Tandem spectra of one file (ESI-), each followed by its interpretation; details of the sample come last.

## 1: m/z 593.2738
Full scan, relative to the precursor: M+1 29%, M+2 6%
152.996 / 100 C3H6O5P-; 171.006 / 3; 223.001 / 12 C6H8O7P-; 241.012 / 44 C6H10O8P-; 259.022 / 4; 277.217 / 99 C18H29O2-; 315.048 / 45 C9H16O10P-; 333.059 / 3; 413.210 / 3; 593.273 / 74 C27H46O12P- (precursor).
Identity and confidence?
Lipid: LPI 18:3 (C27H47O12P, [M-H]-). RT = 82 s Energy setting: 30.

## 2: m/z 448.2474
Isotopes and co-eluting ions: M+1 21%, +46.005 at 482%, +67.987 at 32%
251.202 / 100 C16H27O2-; 312.171 / 5.
Which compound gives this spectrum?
Lipid: LPE 16:2 (C21H40NO7P, [M-H]-). RT = 93 s Energy setting: 30.

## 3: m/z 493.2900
78.959 / 6; 97.959 / 6; 109.105 / 5; 127.051 / 19 C5H7N2O2-; 145.061 / 17 C5H9N2O3-; 148.811 / 10; 148.821 / 15; 148.831 / 26; 148.841 / 17; 148.851 / 13; 148.861 / 6; 148.870 / 5; 148.897 / 5; 148.906 / 6; 149.027 / 5; 166.198 / 5; 174.889 / 5; 351.268 / 6 C23H36NaO-; 369.957 / 6; 407.289 / 6 C21H40N2NaO4- (loss of C3H2O3); 425.302 / 100.
What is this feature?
Likely formula C23H42N2O5 ([M-H+HCOONa]-, ion C24H42N2NaO7-). Likely class: Carboxylic acids and derivatives. Another ion of the same compound would help confirm this. Estimated probability 0.90. RT = 99 s Energy setting: 30.

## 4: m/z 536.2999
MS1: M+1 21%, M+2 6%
242.080 / 3; 251.202 / 100 C16H27O2-; 476.280 / 7 C23H43NO7P- (loss of C2H4O2).
Which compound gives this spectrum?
Fragments are those of a lysophosphatidylcholine. Mass fits LPC 16:2, C24H46NO7P, as [M+HCOO]-. Double-bond position and branching are not determined. RT = 91 s Energy setting: 30.

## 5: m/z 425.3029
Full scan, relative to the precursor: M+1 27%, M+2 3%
101.072 / 4; 109.041 / 5 C5H5N2O-; 127.051 / 85 C5H7N2O2-; 128.035 / 11 C5H6NO3-; 145.062 / 90 C5H9N2O3-; 221.166 / 6 C13H21N2O-; 237.161 / 8 C13H21N2O2-; 296.259 / 4 C18H34NO2-; 345.291 / 24 C22H37N2O- (loss of CH4O4); 363.302 / 19 C22H39N2O2- (loss of CH2O3); 381.312 / 6 C22H41N2O3- (loss of CO2); 407.291 / 11 C23H39N2O4- (loss of H2O); 425.302 / 100 C23H41N2O5- (precursor).
Which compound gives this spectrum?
The ion is C23H41N2O5-. Estimated probability 1.00. RT = 101 s Energy setting: 30.

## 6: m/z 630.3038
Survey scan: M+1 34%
112.985 / 100 C2H2NaO4-; 277.217 / 13 C18H29O2-; 278.221 / 8.
Which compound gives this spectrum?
The ion is C28H50NNaO11P-. Another ion of the same compound would help confirm this. Estimated probability 0.98. RT = 102 s Energy setting: 30.

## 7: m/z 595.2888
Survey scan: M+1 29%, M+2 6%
152.996 / 100 C3H6O5P-; 171.006 / 4; 223.001 / 14 C6H8O7P-; 241.012 / 38 C6H10O8P-; 259.023 / 3; 279.233 / 92 C18H31O2-; 315.049 / 43 C9H16O10P-; 333.059 / 3; 595.289 / 79 C27H48O12P- (precursor).
Which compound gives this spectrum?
LPI 18:2, C27H49O12P, [M-H]-; lysophosphatidylinositol by its class-specific fragments. The chain is known only by its carbons and double bonds. RT = 103 s Energy setting: 30.

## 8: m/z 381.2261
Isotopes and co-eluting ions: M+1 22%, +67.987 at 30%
129.092 / 8 C7H13O2-; 183.100 / 4 C8H16NaO3-; 183.139 / 6 C11H19O2-; 193.085 / 6 C9H14NaO3-; 201.113 / 29 C10H17O4-; 223.095 / 40 C10H16NaO4-; 223.131 / 4 C11H20NaO3-; 277.217 / 5 C18H29O2-; 295.228 / 8 C18H31O3- (loss of CH3NaO3); 299.199 / 4; 313.238 / 100 C18H33O4- (loss of CHNaO2); 317.210 / 14 C18H30NaO3- (loss of CH2O2 + H2O); 335.221 / 8 C18H32NaO4- (loss of CH2O2).
Which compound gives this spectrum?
The ion is C19H34NaO6-. Likely class: Fatty Acyls. Another ion of the same compound would help confirm this. Estimated probability 0.98. RT = 87 s Energy setting: 30.

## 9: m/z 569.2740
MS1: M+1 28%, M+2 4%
78.959 / 5 O3P-; 104.862 / 4; 152.996 / 100 C3H6O5P-; 153.954 / 3; 171.006 / 5 C3H8O6P-; 223.001 / 20 C6H8O7P-; 241.012 / 32 C6H10O8P-; 253.217 / 85 C16H29O2-; 272.259 / 3; 297.153 / 9; 313.238 / 3; 315.049 / 39 C9H16O10P-; 569.274 / 74 C25H46O12P- (precursor).
What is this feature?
lysophosphatidylinositol; LPI 16:1; C25H47O12P; [M-H]-. The chain is known only by its carbons and double bonds. RT = 88 s Energy setting: 30.

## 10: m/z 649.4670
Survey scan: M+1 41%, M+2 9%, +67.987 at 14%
129.092 / 18 C7H13O2-; 183.139 / 4; 223.095 / 22 C10H16NaO4-; 223.131 / 7 C11H20NaO3-; 299.199 / 7 C18H28NaO2-; 313.238 / 100 C18H33O4-; 317.210 / 19 C18H30NaO3-; 335.220 / 64 C18H32NaO4-.
Which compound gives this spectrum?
The ion is C36H66NaO8-. Another ion of the same compound would help confirm this. Estimated probability 0.97. RT = 83 s Energy setting: 30.

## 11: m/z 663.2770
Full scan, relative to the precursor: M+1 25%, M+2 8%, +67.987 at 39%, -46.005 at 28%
152.996 / 64 C3H6O5P-; 171.006 / 3; 223.002 / 8 C6H8O7P-; 241.012 / 23 C6H10O8P-; 279.233 / 43 C18H31O2-; 315.049 / 30 C9H16O10P-; 595.289 / 100.
What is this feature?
The ion is C30H48O14P-. Another ion of the same compound would help confirm this. Estimated probability 0.91. RT = 95 s Energy setting: 30.

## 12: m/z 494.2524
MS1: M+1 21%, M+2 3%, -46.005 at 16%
78.959 / 4; 152.996 / 100 C3H6O5P-; 171.006 / 6 C3H8O6P-; 297.244 / 9 C18H33O3-; 407.220 / 13 C19H36O7P- (loss of C3H5NO2).
What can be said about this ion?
The ion is C22H41NO9P-. Likely class: Glycerophospholipids. Estimated probability 1.00. RT = 89 s Energy setting: 30.

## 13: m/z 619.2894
91.011 / 8; 92.118 / 8; 96.960 / 10; 115.152 / 8; 139.140 / 9; 152.996 / 100 C3H6O5P-; 204.046 / 9; 223.001 / 10 C6H8O7P-; 241.011 / 31 C6H10O8P-; 277.730 / 10; 303.233 / 96 C20H31O2-; 315.049 / 46 C9H16O10P-; 434.240 / 10; 463.441 / 10; 619.291 / 59 C29H48O12P- (precursor).
Identity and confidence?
Fragments are those of a lysophosphatidylinositol. Mass fits LPI 20:4, C29H49O12P, as [M-H]-. Double-bond position and branching are not determined. RT = 99 s Energy setting: 30.

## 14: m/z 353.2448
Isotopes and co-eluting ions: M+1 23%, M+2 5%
109.040 / 9 C5H5N2O-; 127.051 / 100 C5H7N2O2-; 128.035 / 10 C5H6NO3-; 131.849 / 3; 145.062 / 91 C5H9N2O3-; 158.890 / 3; 178.876 / 4; 224.202 / 15 C14H26NO-; 267.160 / 6 C15H23O4- (loss of C4H10N2); 280.746 / 3; 291.244 / 90 C18H31N2O- (loss of CH2O3); 309.254 / 5 C18H33N2O2- (loss of CO2); 335.234 / 4; 343.673 / 3; 353.244 / 30 C19H33N2O4- (precursor).
Identity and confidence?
The ion is C19H33N2O4-. May be an in-source fragment. Estimated probability 1.00. RT = 81 s Energy setting: 30.

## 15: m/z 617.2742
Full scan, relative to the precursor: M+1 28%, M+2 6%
78.959 / 6 O3P-; 152.996 / 100 C3H6O5P-; 203.180 / 3; 223.001 / 13 C6H8O7P-; 241.012 / 49 C6H10O8P-; 257.227 / 24 C19H29-; 301.217 / 71 C20H29O2-; 315.049 / 38 C9H16O10P-; 333.059 / 5; 437.210 / 4 C23H34O6P-; 617.273 / 58 C29H46O12P- (precursor).
What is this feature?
Lipid: LPI 20:5 (C29H47O12P, [M-H]-). The chain is known only by its carbons and double bonds. RT = 84 s Energy setting: 30.

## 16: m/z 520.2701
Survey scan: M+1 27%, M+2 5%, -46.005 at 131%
152.996 / 100 C3H6O5P-; 171.006 / 6 C3H8O6P-; 433.236 / 17 C21H38O7P- (loss of C3H5NO2).
Which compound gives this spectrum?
The ion is C24H43NO9P-. Likely class: Glycerophospholipids. Estimated probability 1.00. RT = 105 s Energy setting: 30.

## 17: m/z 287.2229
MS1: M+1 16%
83.984 / 2; 99.081 / 5 C6H11O-; 102.007 / 2; 127.076 / 5 C7H11O2-; 129.092 / 3 C7H13O2-; 141.128 / 6 C9H17O-; 171.139 / 2 C10H19O2-; 216.147 / 2; 241.217 / 3 C15H29O2- (loss of CH2O2); 251.201 / 3 C16H27O2- (loss of 2 H2O); 267.196 / 4; 269.212 / 8 C16H29O3- (loss of H2O); 285.206 / 6; 287.223 / 100 C16H31O4- (precursor).
Annotation?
The ion is C16H31O4-. Likely class: Fatty Acyls. Estimated probability 1.00. RT = 83 s Energy setting: 30.

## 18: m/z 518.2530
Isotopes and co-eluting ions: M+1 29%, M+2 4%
152.996 / 100 C3H6O5P-; 171.006 / 5 C3H8O6P-; 431.220 / 17 C21H36O7P- (loss of C3H5NO2).
What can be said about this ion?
[M-H]- of LPS 18:3, C24H42NO9P. Estimated probability 0.96. RT = 87 s Energy setting: 30.

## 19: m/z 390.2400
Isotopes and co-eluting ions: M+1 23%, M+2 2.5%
83.964 / 1; 100.040 / 1 C4H6NO2-; 100.116 / 1; 175.014 / 1; 289.157 / 1 C16H21N2O3-; 305.175 / 1 C18H25O4- (loss of C3H7N3); 372.229 / 1 C21H30N3O3- (loss of H2O); 390.240 / 100 C21H32N3O4- (precursor).
Identity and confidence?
Best ion formula, uncertain: C21H32N3O4-. Estimated probability 0.74. RT = 82 s Energy setting: 30.

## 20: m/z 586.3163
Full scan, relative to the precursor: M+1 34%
203.180 / 5 C15H23-; 242.080 / 7 C7H17NO6P-; 257.227 / 28 C19H29-; 277.218 / 6 C18H29O2-; 301.217 / 100 C20H29O2-; 526.293 / 8 C27H45NO7P- (loss of C2H4O2).
Identity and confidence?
Lipid: LPC 20:5 (C28H48NO7P, [M+HCOO]-). The chain is known only by its carbons and double bonds. RT = 98 s Energy setting: 30.

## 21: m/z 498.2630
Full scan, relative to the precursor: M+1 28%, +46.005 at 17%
196.038 / 4; 203.180 / 8 C15H23-; 214.048 / 11 C5H13NO6P-; 257.227 / 35 C19H29-; 301.217 / 100 C20H29O2-.
Which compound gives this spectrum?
Fragments are those of a lysophosphatidylethanolamine. Mass fits LPE 20:5, C25H42NO7P, as [M-H]-. RT = 98 s Energy setting: 30.

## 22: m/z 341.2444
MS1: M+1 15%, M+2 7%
95.077 / 6; 109.040 / 7 C5H5N2O-; 121.936 / 5; 127.051 / 94 C5H7N2O2-; 128.035 / 18 C5H6NO3-; 145.062 / 99 C5H9N2O3-; 195.175 / 5 C13H23O-; 212.202 / 44 C13H26NO-; 279.244 / 100 C17H31N2O- (loss of CH2O3); 297.254 / 6 C17H33N2O2- (loss of CO2); 311.225 / 6; 335.245 / 5; 336.280 / 7; 341.244 / 38 C18H33N2O4- (precursor).
Annotation?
Likely formula C18H34N2O4 ([M-H]-, ion C18H33N2O4-). Likely class: Carboxylic acids and derivatives. Estimated probability 0.99. RT = 90 s Energy setting: 30.
Ranked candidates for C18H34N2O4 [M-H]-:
  0.15 5-amino-5-oxo-2-(tridecanoylamino)pentanoic acid, CCCCCCCCCCCCC(=O)NC(CCC(N)=O)C(=O)O (in silico)
  0.85 something else

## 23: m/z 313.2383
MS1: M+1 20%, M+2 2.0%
99.081 / 6 C6H11O-; 125.097 / 4; 127.113 / 5 C8H15O-; 129.092 / 20 C7H13O2-; 155.108 / 4 C9H15O2-; 165.092 / 4 C10H13O2-; 171.103 / 13 C9H15O3-; 183.139 / 44 C11H19O2-; 195.139 / 6 C12H19O2-; 199.098 / 4 C10H15O4-; 201.113 / 100 C10H17O4-; 277.217 / 18 C18H29O2- (loss of 2 H2O); 295.228 / 23 C18H31O3- (loss of H2O); 313.239 / 83 C18H33O4- (precursor).
Annotation?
The ion is C18H33O4-. Likely class: Fatty Acyls. May be an in-source fragment. Estimated probability 1.00. RT = 85 s Energy setting: 30.

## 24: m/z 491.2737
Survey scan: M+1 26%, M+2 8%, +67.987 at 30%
127.051 / 22 C5H7N2O2-; 145.062 / 22 C5H9N2O3-; 311.223 / 3; 343.275 / 5 C22H35N2O-; 361.285 / 4; 405.276 / 10; 407.281 / 3; 423.286 / 100.
What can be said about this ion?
Likely formula C23H40N2O5 ([M-H+HCOONa]-, ion C24H40N2NaO7-). Likely class: Carboxylic acids and derivatives. Another ion of the same compound would help confirm this. Estimated probability 0.92. RT = 79 s Energy setting: 30.

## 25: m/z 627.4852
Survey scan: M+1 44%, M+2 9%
183.139 / 4 C11H19O2-; 295.228 / 4; 313.238 / 100 C18H33O4-; 423.286 / 7.
Identity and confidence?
The ion is C36H67O8-. Estimated probability 0.99. RT = 80 s Energy setting: 30.

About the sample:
Sample origin: Helicoverpa armigera
Instrument: Thermo Fusion Tribrid Orbitrap
Study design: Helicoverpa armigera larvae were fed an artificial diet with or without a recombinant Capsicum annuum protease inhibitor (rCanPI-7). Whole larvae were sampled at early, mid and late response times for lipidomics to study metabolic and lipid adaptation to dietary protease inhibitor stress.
This injection: medium: artificial diet; time: early response (0.5-6 h); method: negative mode; treatment: artificial diet with rCanPI-7 protease inhibitor; material: whole larvae
Title: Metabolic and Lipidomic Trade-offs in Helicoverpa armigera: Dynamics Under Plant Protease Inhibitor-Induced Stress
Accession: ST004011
